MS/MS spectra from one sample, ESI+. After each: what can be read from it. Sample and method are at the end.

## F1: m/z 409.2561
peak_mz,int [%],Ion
409.2574,100,C21H38NaO6+ precursor
269.1898,8,C19H25O+
251.1794,9,C19H23+
227.1432,22,
209.1326,34,C16H17+
159.1169,9,C12H15+
157.1011,8,C12H13+
121.1013,8,
109.1012,13,C8H13+
107.0855,9,C8H11+
95.0855,13,C7H11+
83.0857,11,C6H11+
81.0700,12,C6H9+
69.0703,9,C5H9+
Annotation?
Ion formula C21H38NaO6+; adduct and structure open. Another ion of the same compound would help confirm this. Eluted at 313 s.

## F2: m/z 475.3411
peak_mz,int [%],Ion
457.3344,56,
439.3229,32,
137.1325,49,C10H17+
135.1168,44,
133.1011,42,
123.1168,35,
121.1011,46,
109.1012,71,C8H13+
107.0856,64,C8H11+
95.0855,100,C7H11+
93.0700,39,C7H9+
83.0857,46,C6H11+
81.0701,80,C6H9+
69.0703,60,C5H9+
Best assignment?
Level 3: related to the [M+H]+ ion of Ergosterol peroxide, CC(C)C(C)C=CC(C)C1CCC2C1(C)CCC1C23C=CC2(CC(O)CCC12C)OO3, with +CH2O2 (+46.0055 Da). So [M+H]+ of C29H46O5. The formula is firmer than the structure. Eluted at 314 s.

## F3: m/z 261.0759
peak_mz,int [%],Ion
261.0759,47,C14H13O5+ precursor
217.0859,62,C13H13O3+ (loss of CO2)
203.0703,38,C12H11O3+ (loss of C2H2O2)
202.0624,40,C12H10O3+•
187.0751,66,C12H11O2+ (loss of C2H2O3)
159.0805,100,C11H11O+
135.1168,30,
131.0856,61,C10H11+
121.1011,33,
109.1012,39,
107.0855,34,
95.0855,45,
93.0700,25,C7H9+
81.0701,35,C6H9+
Identity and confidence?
Ion formula C14H13O5+; adduct and structure open. Eluted at 316 s.

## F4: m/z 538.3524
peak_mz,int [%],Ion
317.1744,8,C19H25O4+
263.0914,66,C14H15O5+
262.1075,12,C14H16NO4+
245.0809,10,C14H13O4+
221.0807,8,C12H13O4+
184.0733,31,C9H12O4+•
137.1325,26,C10H17+
135.1168,100,
107.0855,85,C8H11+
95.0855,22,C7H11+
93.0699,38,C7H9+
81.0700,16,C6H9+
69.0703,8,C5H9+
58.0656,15,C3H8N+
Annotation?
Level 4: C33H48NO5+. Eluted at 317 s.

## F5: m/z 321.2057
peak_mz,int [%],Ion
321.2050,59,C19H29O4+ precursor
289.1795,27,
205.1223,76,C13H17O2+
177.0910,100,C11H13O2+
119.0855,24,C9H11+
109.1012,46,C8H13+
107.0855,31,C8H11+
95.0855,47,C7H11+
93.0700,28,C7H9+
85.0649,46,C5H9O+
83.0857,27,C6H11+
81.0701,43,C6H9+
69.0702,24,C5H9+
57.0704,34,
Which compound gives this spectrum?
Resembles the [M+H-H2O]+ spectrum of FA 18:3;O2 (m/z 293.2111); the precursor differs by +CO. That gives C19H29O4+. The scaffold is a hypothesis. Eluted at 319 s.

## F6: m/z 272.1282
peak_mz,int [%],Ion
272.1281,56,C16H18NO3+ precursor
202.0580,2,
201.0545,100,C12H9O3+ (*C(=O)C=CC=Cc1ccc2c(c1)OCO2)
173.0597,7,C11H9O2+ (*C=CC=Cc1ccc2c(c1)OCO2)
171.0440,8,C11H7O2+
159.0442,3,C10H7O2+
143.0491,8,C10H7O+
137.0835,2,
135.0440,37,C8H7O2+
115.0541,8,C9H7+
98.0600,14,C5H8NO+ (*C(=O)N1CCCC1)
72.0810,3,
70.0654,5,
55.0548,3,
Best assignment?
[M+H]+ of Piperyline (C16H17NO3); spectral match. O=C(C=CC=Cc1ccc2c(c1)OCO2)N1CCCC1. Belongs to Benzodioxoles. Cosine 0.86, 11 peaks. Eluted at 320 s.

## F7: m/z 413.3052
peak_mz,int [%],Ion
413.3071,51,C27H41O3+ precursor
395.2948,31,C27H39O2+ (loss of H2O)
159.1172,23,C12H15+
149.1325,29,C11H17+
147.1168,23,
135.1165,23,
127.1117,24,
121.1013,28,
109.1012,46,C8H13+
107.0856,36,C8H11+
99.0805,28,
95.0856,40,C7H11+
81.0701,100,C6H9+
69.0703,27,C5H9+
Which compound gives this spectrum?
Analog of Ergosterol peroxide (CC(C)C(C)C=CC(C)C1CCC2C1(C)CCC1C23C=CC2(CC(O)CCC12C)OO3); mass difference -16.0313, -CH4. So [M+H]+ of C27H40O3. The scaffold is a hypothesis. Eluted at 324 s.

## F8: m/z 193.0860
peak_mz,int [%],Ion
193.0859,51,C11H13O3+ precursor
178.0624,5,
165.0910,67,C10H13O2+ (loss of CO)
150.0675,32,C9H10O2+•
137.0597,30,C8H9O2+ (loss of C3H4O)
135.0804,11,C9H11O+ (loss of C2H2O2)
133.0648,80,C9H9O+ (loss of C2H4O2)
118.0413,11,C8H6O+•
107.0491,7,C7H7O+ (loss of C4H6O2)
105.0699,100,C8H9+ (loss of C3H4O3)
103.0543,13,C8H7+ (loss of C3H6O3)
91.0543,9,C7H7+
81.0337,6,
79.0544,18,C6H7+
Identity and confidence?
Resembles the [M+H-H2O]+ spectrum of 1-acetyl-2,4-dimethoxybenzene (COc1ccc(C(C)=O)c(OC)c1, m/z 163.0754); the precursor differs by +CH2O. That gives C11H13O3+. The formula is firmer than the structure. Eluted at 328 s.

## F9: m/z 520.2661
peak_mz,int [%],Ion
335.2581,100,C21H35O3+
135.1169,7,
121.1011,9,
109.1013,11,C8H13+
107.0856,10,C8H11+
95.0855,23,C7H11+
93.0699,13,C7H9+
88.0392,5,C3H6NO2+
81.0701,24,C6H9+
79.0544,9,C6H7+
69.0703,5,C5H9+
67.0546,18,C5H7+
57.0340,5,C3H5O+
55.0548,5,C4H7+
Best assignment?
Ion formula C24H43NO9P+; adduct and structure open. Likely class: Glycerophospholipids. Eluted at 330 s.

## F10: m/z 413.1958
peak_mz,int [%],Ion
413.1944,17,C24H29O6+ precursor
398.1725,6,
382.1776,18,C23H26O5+•
367.1543,7,C22H23O5+ (loss of C2H6O)
350.1515,17,C22H22O4+•
245.1174,100,C15H17O3+
230.0939,12,C14H14O3+•
215.0703,13,C13H11O3+
181.0860,84,C10H13O3+
166.0625,33,C9H10O3+•
133.1013,6,
109.1013,20,C8H13+
95.0856,8,C7H11+
81.0701,7,C6H9+
Identity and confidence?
Ion formula C24H29O6+; adduct and structure open. Eluted at 331 s.

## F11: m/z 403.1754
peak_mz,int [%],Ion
385.2736,4,
210.0892,3,
193.0859,100,C11H13O3+
181.0855,4,C10H13O3+
181.0494,5,C9H9O4+
165.0911,12,C10H13O2+
137.0598,5,C8H9O2+
133.0648,9,C9H9O+
121.1010,4,
109.1012,4,C8H13+
105.0700,10,C8H9+
95.0854,6,C7H11+
93.0701,3,
81.0702,5,C6H9+
Which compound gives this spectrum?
Ion formula C22H27O7+; adduct and structure open. Eluted at 337 s.

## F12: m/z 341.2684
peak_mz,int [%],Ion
323.2598,48,
305.2478,62,C20H33O2+ (loss of 2 H2O)
263.2370,58,C18H31O+ (loss of C2H6O3)
133.1012,41,
121.1012,50,
119.0855,46,C9H11+
109.1013,66,C8H13+
107.0855,49,C8H11+
97.1012,45,C7H13+
95.0856,87,C7H11+
83.0857,85,C6H11+
81.0701,100,C6H9+
69.0702,89,C5H9+
57.0704,57,C4H9+
Which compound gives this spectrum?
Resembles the [M+H]+ spectrum of Nephromopsic acid (CCCCCCCCCCCCCC1OC(=O)C(C)C1C(=O)O, m/z 327.2530); the precursor differs by +CH2. Likely C20H36O4, observed as [M+H]+. Suggests one more CH2 (methylated form or homolog). The scaffold is a hypothesis. Eluted at 342 s.

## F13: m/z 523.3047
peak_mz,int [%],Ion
523.3036,100,C32H43O6+ precursor
505.2928,33,
205.0853,17,C12H13O3+
179.1071,21,C11H15O2+
137.0962,91,C9H13O+
135.1167,49,
121.1013,38,
109.1012,21,C8H13+
107.0856,31,C8H11+
95.0855,27,C7H11+
93.0699,17,C7H9+
83.0494,16,C5H7O+
81.0701,18,C6H9+
71.0495,17,C4H7O+
What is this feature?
Level 4: C32H43O6+. Eluted at 342 s.

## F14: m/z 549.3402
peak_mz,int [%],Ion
549.3390,100,C29H50NaO8+ precursor
531.3319,47,
503.3338,17,C28H48NaO6+ (loss of CH2O2)
487.3396,97,C28H48NaO5+ (loss of CH2O3)
469.3294,11,C28H46NaO4+ (loss of CH4O4)
423.3083,12,C23H44NaO5+
405.2970,88,C23H42NaO4+
387.2870,10,C23H40NaO3+
377.3037,26,C22H42NaO3+
361.3074,43,C22H42NaO2+
149.0211,9,C6H6NaO3+
135.1170,8,
95.0856,12,C7H11+
81.0701,9,C6H9+
Annotation?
Ion C29H50NaO8+, likely [M+Na]+ of C29H50O8; structure open. Eluted at 343 s.

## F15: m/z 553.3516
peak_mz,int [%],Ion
553.3547,22,C34H49O6+ precursor
535.3440,9,
503.3168,10,C33H43O4+ (loss of CH6O2)
297.1854,7,C20H25O2+
187.1481,6,C14H19+
135.1168,100,
133.1011,9,
125.0595,9,C7H9O2+
123.1168,10,
121.1012,15,
109.1013,7,C8H13+
107.0856,15,C8H11+
93.0700,9,C7H9+
83.0493,7,C5H7O+
Annotation?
Tentative composition C34H49O6+. Eluted at 345 s.

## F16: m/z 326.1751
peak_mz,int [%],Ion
326.1756,27,C20H24NO3+ precursor
255.1019,9,C16H15O3+ (loss of C4H9N)
227.1065,12,C15H15O2+ (loss of C5H9NO)
211.0757,8,C14H11O2+
187.0753,100,C12H11O2+
157.0648,29,C11H9O+
152.1066,13,C9H14NO+
129.0698,16,C10H9+
98.0601,31,C5H8NO+
81.0702,8,C6H9+
72.0810,22,C4H10N+
70.0655,8,C4H8N+
69.0702,8,C5H9+
62.0605,10,C2H8NO+
Identity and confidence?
Ion formula C20H24NO3+; adduct and structure open. Eluted at 354 s.

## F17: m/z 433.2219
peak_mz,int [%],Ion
265.1435,32,C15H21O4+ (*C1OC(c2cc(OC)c(OC)c(OC)c2)C(C)C1C)
247.1329,38,C15H19O3+
237.1487,4,C14H21O3+
232.1095,10,C14H16O3+•
216.1146,35,C14H16O2+•
209.1172,26,C12H17O3+
197.0809,7,C10H13O4+
195.1015,17,C11H15O3+
195.0652,30,C10H11O4+
194.0937,6,
181.0860,100,C10H13O3+
169.0860,19,C9H13O3+ (*c1cc(OC)c(OC)c(OC)c1)
166.0625,8,
154.0624,6,
What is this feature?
[M+H]+ of 3,4-dimethyl-2,5-bis(3,4,5-trimethoxyphenyl)oxolane (C24H32O7); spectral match. COc1cc(C2OC(c3cc(OC)c(OC)c(OC)c3)C(C)C2C)cc(OC)c1OC. Class: Lignans, neolignans and related compounds > Furanoid lignans. Eluted at 355 s.

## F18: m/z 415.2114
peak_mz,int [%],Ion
247.1329,91,C15H19O3+
232.1095,26,C14H16O3+•
217.1220,6,C14H17O2+
217.0865,5,C13H13O3+
216.1146,80,C14H16O2+•
209.1172,9,C12H17O3+
201.0909,4,C13H13O2+
195.1016,100,C11H15O3+
187.1119,3,
181.0859,83,C10H13O3+
180.0781,14,C10H12O3+•
173.0962,10,C12H13O+
166.0625,23,C9H10O3+•
165.0546,3,C9H9O3+
Which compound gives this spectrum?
Level 2: 3,4-dimethyl-2,5-bis(3,4,5-trimethoxyphenyl)oxolane | C24H32O7 | [M+H-H2O]+ | COc1cc(C2OC(c3cc(OC)c(OC)c(OC)c3)C(C)C2C)cc(OC)c1OC. Class: Lignans, neolignans and related compounds / Furanoid lignans. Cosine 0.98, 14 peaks. Eluted at 355 s.

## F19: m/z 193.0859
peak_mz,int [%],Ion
193.0859,53,C11H13O3+ precursor
178.0624,5,
165.0911,69,C10H13O2+ (loss of CO)
150.0676,32,C9H10O2+•
148.0518,5,
137.0597,32,C8H9O2+ (loss of C3H4O)
135.0803,11,C9H11O+ (loss of C2H2O2)
133.0648,80,C9H9O+ (loss of C2H4O2)
118.0413,12,C8H6O+•
107.0491,6,C7H7O+ (loss of C4H6O2)
105.0699,100,C8H9+ (loss of C3H4O3)
103.0542,14,C8H7+ (loss of C3H6O3)
91.0543,8,C7H7+
79.0544,17,C6H7+
Which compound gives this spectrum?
Level 3: related to the [M+H-H2O]+ ion of 1-acetyl-2,4-dimethoxybenzene, COc1ccc(C(C)=O)c(OC)c1, with +CH2O (+30.0106 Da). That gives C11H13O3+. The link is tentative. Eluted at 357 s.

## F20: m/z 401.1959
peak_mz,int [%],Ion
401.1957,9,C23H29O6+ precursor
233.1172,5,C14H17O3+
223.0966,5,C12H15O4+
205.1223,6,C13H17O2+
195.1021,4,
195.0652,100,C10H11O4+
193.0860,63,C11H13O3+
192.0781,9,
165.0911,11,C10H13O2+
165.0547,4,C9H9O3+
150.0675,3,
137.0597,4,C8H9O2+
133.0648,10,C9H9O+
105.0700,11,C8H9+
Best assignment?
Ion formula C23H29O6+; adduct and structure open. Eluted at 359 s.

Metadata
Source given for the study: environmental samples
MS platform: Q Exactive
This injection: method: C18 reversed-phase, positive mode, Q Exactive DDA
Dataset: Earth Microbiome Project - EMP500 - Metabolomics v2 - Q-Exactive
